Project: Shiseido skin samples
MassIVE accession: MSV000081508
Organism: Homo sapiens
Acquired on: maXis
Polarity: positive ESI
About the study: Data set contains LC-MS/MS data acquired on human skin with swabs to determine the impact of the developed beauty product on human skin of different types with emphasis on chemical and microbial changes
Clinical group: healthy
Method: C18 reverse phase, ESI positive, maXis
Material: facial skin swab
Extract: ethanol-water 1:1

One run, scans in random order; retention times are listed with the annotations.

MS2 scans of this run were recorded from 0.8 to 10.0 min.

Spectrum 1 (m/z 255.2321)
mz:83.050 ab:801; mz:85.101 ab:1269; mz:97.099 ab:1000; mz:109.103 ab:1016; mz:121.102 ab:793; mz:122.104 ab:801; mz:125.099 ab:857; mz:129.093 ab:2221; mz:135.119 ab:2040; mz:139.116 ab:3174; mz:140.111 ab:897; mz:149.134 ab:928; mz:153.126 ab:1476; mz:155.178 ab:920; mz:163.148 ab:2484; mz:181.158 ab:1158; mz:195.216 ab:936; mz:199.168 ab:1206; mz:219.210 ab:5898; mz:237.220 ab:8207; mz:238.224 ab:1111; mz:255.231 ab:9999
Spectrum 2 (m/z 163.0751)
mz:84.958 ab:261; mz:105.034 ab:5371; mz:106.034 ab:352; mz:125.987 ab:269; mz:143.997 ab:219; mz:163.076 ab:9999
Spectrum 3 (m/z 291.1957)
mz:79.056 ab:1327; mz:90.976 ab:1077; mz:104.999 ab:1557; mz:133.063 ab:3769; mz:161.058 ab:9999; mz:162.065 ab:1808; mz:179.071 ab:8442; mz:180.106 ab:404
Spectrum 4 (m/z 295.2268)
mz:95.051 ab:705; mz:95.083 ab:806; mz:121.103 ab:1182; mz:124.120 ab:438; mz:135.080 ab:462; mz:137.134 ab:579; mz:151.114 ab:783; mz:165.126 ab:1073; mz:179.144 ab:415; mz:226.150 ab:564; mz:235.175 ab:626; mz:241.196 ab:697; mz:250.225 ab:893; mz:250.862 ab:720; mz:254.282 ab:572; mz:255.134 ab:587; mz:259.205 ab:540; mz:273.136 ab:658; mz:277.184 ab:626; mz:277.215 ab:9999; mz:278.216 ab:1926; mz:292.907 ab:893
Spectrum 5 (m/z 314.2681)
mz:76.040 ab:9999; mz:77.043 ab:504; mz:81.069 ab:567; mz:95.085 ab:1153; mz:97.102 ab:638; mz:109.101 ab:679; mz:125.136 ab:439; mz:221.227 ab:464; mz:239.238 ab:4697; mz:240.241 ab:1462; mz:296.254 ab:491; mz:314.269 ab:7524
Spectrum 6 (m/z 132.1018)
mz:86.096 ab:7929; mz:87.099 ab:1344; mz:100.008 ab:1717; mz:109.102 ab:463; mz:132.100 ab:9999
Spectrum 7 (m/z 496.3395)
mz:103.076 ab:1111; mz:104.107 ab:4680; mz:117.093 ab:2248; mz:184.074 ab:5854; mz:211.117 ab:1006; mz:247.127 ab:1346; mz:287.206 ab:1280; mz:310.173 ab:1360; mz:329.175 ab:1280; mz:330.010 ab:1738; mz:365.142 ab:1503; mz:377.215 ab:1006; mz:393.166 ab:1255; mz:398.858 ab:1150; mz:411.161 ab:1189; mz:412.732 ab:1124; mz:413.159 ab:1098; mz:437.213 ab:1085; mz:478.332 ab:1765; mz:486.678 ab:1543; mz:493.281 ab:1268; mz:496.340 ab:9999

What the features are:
1 (255.2321): Fragment formulas: 237.220 C16H29O+, 219.210 C16H27+, 129.093 C7H13O2+. Composition C16H31O2+; not identified further. Estimated probability 1.00. Eluted at 7.1 min.
2 (163.0751): Composition C10H11O2+; not identified further. May be an in-source fragment. Estimated probability 0.96. Eluted at 6.1 min.
3 (291.1957): Octinoxate, CCCCC(CC)COC(=O)C=Cc1ccc(OC)cc1; C18H26O3, [M+H]+. No standard was run. Eluted at 7.2 min.
Candidates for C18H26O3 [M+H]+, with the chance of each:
Octinoxate, CCCCC(CC)COC(=O)C=Cc1ccc(OC)cc1: 97%
something else: 3%
4 (295.2268): Likely formula C18H30O3 ([M+H]+, ion C18H31O3+). Eluted at 6.1 min.
5 (314.2681): [M+H]+, C18H35NO3, C(CC)CCCCCCCCCCCCC(=O)NCC(=O)O, N-palmitoylglycine [level 2] Branching and double-bond position are not determined by this spectrum. Belongs to Organic acids and derivatives > Carboxylic acids and derivatives. Eluted at 6.8 min.
6 (132.1018): Likely formula C6H13NO2 ([M+H]+, ion C6H14NO2+). Likely class: Carboxylic acids and derivatives. Estimated probability 0.94. Eluted at 9.6 min.
Candidates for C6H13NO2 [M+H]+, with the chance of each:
Leucine, CC(C)CC(N)C(=O)O: 30%
Isoleucine, CCC(C)C(N)C(=O)O: 4%
something else: 66%
7 (496.3395): Fragments are those of a lysophosphatidylcholine. Mass fits LPC 16:0, C24H50NO7P, as [M+H]+. Eluted at 5.9 min.
